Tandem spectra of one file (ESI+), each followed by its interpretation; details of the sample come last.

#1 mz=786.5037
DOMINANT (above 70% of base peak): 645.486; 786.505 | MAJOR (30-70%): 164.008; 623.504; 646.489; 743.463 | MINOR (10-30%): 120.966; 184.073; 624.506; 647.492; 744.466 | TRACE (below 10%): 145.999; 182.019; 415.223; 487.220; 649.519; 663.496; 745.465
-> The ion is C43H74NNaO8P+. Class: Glycerophospholipids. RT = 11.1 min.
Peak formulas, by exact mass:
- 786.505 precursor
- 743.463 C41H69NaO8P+
- 623.504 C41H67O4+
- 487.220 C25H37NaO6P+
- 164.008 C2H8NNaO4P+

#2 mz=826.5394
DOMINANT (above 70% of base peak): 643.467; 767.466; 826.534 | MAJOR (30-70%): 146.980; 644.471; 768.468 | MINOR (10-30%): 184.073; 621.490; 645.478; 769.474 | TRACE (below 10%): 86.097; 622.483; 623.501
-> C46H78NNaO8P+; most likely C46H78NO8P as [M+Na]+. No structure assigned. Class: Glycerophospholipids. RT = 11.7 min.
Peak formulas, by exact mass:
- 826.534 precursor
- 622.483 C40H64NO4+
- 86.097 C5H12N+

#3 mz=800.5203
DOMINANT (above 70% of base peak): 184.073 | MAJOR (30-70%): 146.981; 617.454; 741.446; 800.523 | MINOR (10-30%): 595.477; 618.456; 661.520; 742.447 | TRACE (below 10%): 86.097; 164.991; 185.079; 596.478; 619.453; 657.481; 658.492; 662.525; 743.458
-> The ion is C44H76NNaO8P+. Class: Glycerophospholipids. RT = 10.8 min.
Peak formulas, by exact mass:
- 800.523 precursor
- 743.458 C41H69NaO8P+
- 741.446 C41H67NaO8P+
- 661.520 C40H72NO4P+•
- 146.981 C2H5NaO4P+

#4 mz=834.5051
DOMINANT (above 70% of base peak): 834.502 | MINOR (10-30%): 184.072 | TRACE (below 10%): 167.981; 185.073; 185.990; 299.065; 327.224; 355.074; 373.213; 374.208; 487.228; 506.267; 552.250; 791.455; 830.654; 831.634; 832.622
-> No confident match or formula. RT = 11.7 min

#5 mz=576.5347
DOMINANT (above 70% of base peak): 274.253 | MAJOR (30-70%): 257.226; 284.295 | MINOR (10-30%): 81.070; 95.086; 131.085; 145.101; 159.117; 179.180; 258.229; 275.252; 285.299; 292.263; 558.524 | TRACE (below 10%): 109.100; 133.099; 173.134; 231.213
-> C37H70NO3+; most likely C37H69NO3 as [M+H]+. No structure assigned. Class: Sphingolipids. RT = 11.4 min.
Peak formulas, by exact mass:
- 558.524 C37H68NO2+
- 292.263 C19H34NO+
- 284.295 C18H38NO+
- 274.253 C19H32N+
- 257.226 C19H29+
- 159.117 C12H15+
- 145.101 C11H13+
- 131.085 C10H11+
- 109.100 C8H13+
- 95.086 C7H11+
- 81.070 C6H9+

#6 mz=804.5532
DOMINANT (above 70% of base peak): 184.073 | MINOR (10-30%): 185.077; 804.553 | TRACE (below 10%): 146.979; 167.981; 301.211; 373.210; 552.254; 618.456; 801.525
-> [M+H]+ of PC 38:7, C46H78NO8P. RT = 12.1 min

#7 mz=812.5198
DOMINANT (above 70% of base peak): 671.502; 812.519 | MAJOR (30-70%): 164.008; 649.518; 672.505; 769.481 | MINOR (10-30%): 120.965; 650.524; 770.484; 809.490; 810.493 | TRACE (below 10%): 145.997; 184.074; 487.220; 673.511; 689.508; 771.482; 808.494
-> The ion is C45H76NNaO8P+. Class: Glycerophospholipids. RT = 11.5 min.
Peak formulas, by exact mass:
- 812.519 precursor
- 487.220 C25H37NaO6P+
- 164.008 C2H8NNaO4P+
- 145.997 C2H6NNaO3P+

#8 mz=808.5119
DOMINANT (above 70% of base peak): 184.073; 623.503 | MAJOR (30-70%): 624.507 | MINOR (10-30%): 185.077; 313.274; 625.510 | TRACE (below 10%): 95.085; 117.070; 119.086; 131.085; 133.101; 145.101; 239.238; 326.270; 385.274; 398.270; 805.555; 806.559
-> PS 38:6, C44H74NO10P, [M+H]+; phosphatidylserine by its class-specific fragments. Sum composition; the individual chains are not resolved. RT = 13.2 min.
Peak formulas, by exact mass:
- 623.503 C41H67O4+
- 385.274 C25H37O3+
- 313.274 C19H37O3+
- 131.085 C10H11+

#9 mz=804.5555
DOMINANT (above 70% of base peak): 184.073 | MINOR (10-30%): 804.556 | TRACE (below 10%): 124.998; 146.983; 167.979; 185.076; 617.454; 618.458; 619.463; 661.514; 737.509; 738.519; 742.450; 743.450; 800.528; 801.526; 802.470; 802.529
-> [M+H]+ of PC 38:7, C46H78NO8P. RT = 11.1 min.
Peak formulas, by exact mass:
- 804.556 precursor
- 737.509 C42H74O8P+

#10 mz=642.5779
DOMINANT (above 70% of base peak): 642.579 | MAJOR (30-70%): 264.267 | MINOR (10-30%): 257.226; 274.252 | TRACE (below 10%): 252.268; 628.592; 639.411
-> [M+Na]+ of Cer 40:2;O2, C40H77NO3. Another ion of the same compound would help confirm this. RT = 13.1 min.
Peak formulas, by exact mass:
- 642.579 precursor
- 274.252 C19H32N+
- 264.267 C18H34N+
- 257.226 C19H29+
- 252.268 C17H34N+

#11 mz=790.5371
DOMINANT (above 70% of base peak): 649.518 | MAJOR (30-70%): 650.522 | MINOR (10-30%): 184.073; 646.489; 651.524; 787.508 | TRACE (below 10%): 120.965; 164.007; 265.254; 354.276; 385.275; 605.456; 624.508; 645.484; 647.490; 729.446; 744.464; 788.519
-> The ion is C45H77NO8P+. Class: Glycerophospholipids. RT = 13.1 min.
Peak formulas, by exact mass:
- 649.518 C43H69O4+
- 385.275 C25H37O3+
- 354.276 C17H41NO4P+

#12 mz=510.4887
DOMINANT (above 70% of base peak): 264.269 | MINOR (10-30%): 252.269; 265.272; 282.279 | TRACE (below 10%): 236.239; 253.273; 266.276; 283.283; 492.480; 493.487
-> [M+H]+ of Cer 18:1;O2/14:0, C32H63NO3 (rule-based lipid annotation). RT = 10.8 min.
Peak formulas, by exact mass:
- 282.279 C18H36NO+
- 264.269 C18H34N+
- 252.269 C17H34N+

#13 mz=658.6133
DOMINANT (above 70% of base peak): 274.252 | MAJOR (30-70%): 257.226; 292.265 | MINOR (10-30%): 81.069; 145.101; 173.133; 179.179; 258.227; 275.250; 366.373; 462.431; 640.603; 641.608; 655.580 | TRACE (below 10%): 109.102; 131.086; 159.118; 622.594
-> C43H80NO3+; most likely C43H79NO3 as [M+H]+. No structure assigned. RT = 13.0 min.
Peak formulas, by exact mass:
- 641.608 C43H79NO2+•
- 640.603 C43H78NO2+
- 622.594 C43H76NO+
- 462.431 C30H56NO2+
- 366.373 C24H48NO+
- 274.252 C19H32N+
- 257.226 C19H29+
- 179.179 C13H23+
- 173.133 C13H17+
- 145.101 C11H13+
- 131.086 C10H11+
- 109.102 C8H13+
- 81.069 C6H9+

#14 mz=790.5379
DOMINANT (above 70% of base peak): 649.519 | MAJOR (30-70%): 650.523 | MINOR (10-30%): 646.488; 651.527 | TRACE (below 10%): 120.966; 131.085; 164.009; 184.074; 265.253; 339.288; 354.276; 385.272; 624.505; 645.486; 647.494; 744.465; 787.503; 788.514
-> PE 40:7, C45H76NO8P, [M+H]+; phosphatidylethanolamine by its class-specific fragments. RT = 11.6 min.
Peak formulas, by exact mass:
- 649.519 C43H69O4+
- 354.276 C17H41NO4P+
- 339.288 C21H39O3+

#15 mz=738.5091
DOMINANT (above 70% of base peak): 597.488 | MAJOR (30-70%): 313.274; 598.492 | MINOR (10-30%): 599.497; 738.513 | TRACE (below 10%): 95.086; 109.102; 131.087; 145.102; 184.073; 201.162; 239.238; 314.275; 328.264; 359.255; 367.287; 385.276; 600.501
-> The ion is C41H73NO8P+. Class: Glycerophospholipids. RT = 11.1 min.
Peak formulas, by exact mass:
- 738.513 precursor
- 598.492 C39H66O4+•
- 597.488 C39H65O4+
- 328.264 C22H34NO+
- 313.274 C19H37O3+
- 109.102 C8H13+
- 95.086 C7H11+

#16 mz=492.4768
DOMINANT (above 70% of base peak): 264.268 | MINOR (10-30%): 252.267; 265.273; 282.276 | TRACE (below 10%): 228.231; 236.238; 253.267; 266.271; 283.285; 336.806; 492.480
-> Lipid: Cer 18:1;O2/14:0 (C32H63NO3, [M+H-H2O]+). Double-bond positions are not determined. RT = 10.8 min.
Peak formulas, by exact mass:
- 492.480 precursor
- 264.268 C18H34N+

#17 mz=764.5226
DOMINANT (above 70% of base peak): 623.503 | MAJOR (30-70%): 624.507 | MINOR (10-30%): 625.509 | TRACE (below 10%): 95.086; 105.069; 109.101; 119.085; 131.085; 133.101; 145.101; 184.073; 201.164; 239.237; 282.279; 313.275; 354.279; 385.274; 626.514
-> PE 38:6, C43H74NO8P, [M+H]+; phosphatidylethanolamine by its class-specific fragments. RT = 11.2 min.
Peak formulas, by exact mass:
- 623.503 C41H67O4+
- 354.279 C24H36NO+
- 313.275 C19H37O3+
- 239.237 C16H31O+

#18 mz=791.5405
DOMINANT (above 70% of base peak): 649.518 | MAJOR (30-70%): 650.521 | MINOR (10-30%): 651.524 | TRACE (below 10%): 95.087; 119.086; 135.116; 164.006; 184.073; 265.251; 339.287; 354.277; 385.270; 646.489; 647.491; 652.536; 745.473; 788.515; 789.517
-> Unassigned. RT = 11.8 min

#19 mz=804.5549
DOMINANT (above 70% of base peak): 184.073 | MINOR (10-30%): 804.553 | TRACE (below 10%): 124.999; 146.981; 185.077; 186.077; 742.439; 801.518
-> phosphatidylcholine; PC 38:7; C46H78NO8P; [M+H]+. Only the total of carbons and double bonds is known. RT = 11.7 min

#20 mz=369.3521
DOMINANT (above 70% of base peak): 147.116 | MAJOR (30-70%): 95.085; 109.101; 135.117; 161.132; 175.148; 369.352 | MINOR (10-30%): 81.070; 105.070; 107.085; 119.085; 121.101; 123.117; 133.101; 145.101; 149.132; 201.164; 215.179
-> The ion is C27H45+. Class: Steroids and steroid derivatives. RT = 11.0 min.
Peak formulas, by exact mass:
- 369.352 precursor
- 215.179 C16H23+
- 201.164 C15H21+
- 175.148 C13H19+
- 161.132 C12H17+
- 149.132 C11H17+
- 147.116 C11H15+
- 145.101 C11H13+
- 135.117 C10H15+
- 133.101 C10H13+
- 123.117 C9H15+
- 121.101 C9H13+
- 119.085 C9H11+
- 109.101 C8H13+
- 107.085 C8H11+
- 105.070 C8H9+
- 95.085 C7H11+
- 81.070 C6H9+

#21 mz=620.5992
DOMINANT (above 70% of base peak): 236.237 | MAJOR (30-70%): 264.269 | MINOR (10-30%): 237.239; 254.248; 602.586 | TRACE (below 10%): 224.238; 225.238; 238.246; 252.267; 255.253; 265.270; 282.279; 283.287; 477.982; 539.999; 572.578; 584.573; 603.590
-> ceramide; Cer 40:2;O2; C40H77NO3; [M+H]+. Sum composition; the individual chains are not resolved. RT = 13.0 min.
Peak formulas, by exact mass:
- 602.586 C40H76NO2+
- 282.279 C18H36NO+
- 264.269 C18H34N+
- 254.248 C16H32NO+
- 236.237 C16H30N+
- 224.238 C15H30N+

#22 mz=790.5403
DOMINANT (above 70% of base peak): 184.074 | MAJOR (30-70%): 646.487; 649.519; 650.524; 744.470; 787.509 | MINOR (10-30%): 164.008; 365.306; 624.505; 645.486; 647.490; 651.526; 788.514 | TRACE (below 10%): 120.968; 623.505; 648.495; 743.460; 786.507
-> The ion is C45H77NO8P+. Class: Glycerophospholipids. RT = 11.1 min.
Peak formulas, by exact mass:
- 744.470 C43H69O8P+•
- 650.524 C39H73NO4P+
- 649.519 C43H69O4+
- 365.306 C23H41O3+
- 120.968 C2H2O4P+

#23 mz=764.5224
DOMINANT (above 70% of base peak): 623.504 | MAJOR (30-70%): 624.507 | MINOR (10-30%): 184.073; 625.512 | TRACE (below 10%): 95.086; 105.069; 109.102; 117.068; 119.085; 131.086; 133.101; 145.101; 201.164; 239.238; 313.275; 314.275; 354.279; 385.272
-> The ion is C43H75NO8P+. Class: Glycerophospholipids. RT = 11.7 min.
Peak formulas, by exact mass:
- 623.504 C41H67O4+
- 354.279 C24H36NO+

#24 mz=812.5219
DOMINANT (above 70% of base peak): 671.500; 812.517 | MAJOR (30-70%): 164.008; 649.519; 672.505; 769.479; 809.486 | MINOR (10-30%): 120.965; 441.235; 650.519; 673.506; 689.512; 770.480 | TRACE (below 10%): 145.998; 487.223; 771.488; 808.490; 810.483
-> C45H76NNaO8P+; most likely C45H76NO8P as [M+Na]+. No structure assigned. Class: Glycerophospholipids. RT = 12.1 min.
Peak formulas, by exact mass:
- 812.517 precursor
- 769.479 C43H71NaO8P+
- 649.519 C43H69O4+
- 164.008 C2H8NNaO4P+
- 145.998 C2H6NNaO3P+

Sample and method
Source given for the study: food metagenome
Mass spectrometer: maXis
Study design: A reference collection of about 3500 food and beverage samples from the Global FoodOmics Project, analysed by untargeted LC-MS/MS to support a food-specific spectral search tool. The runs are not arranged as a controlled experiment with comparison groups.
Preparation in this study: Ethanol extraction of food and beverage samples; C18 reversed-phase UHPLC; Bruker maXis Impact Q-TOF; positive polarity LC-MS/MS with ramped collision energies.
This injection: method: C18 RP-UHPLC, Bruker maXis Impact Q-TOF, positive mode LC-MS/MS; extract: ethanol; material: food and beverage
Dataset: Global Foodomics dataset 3500
Tags: food
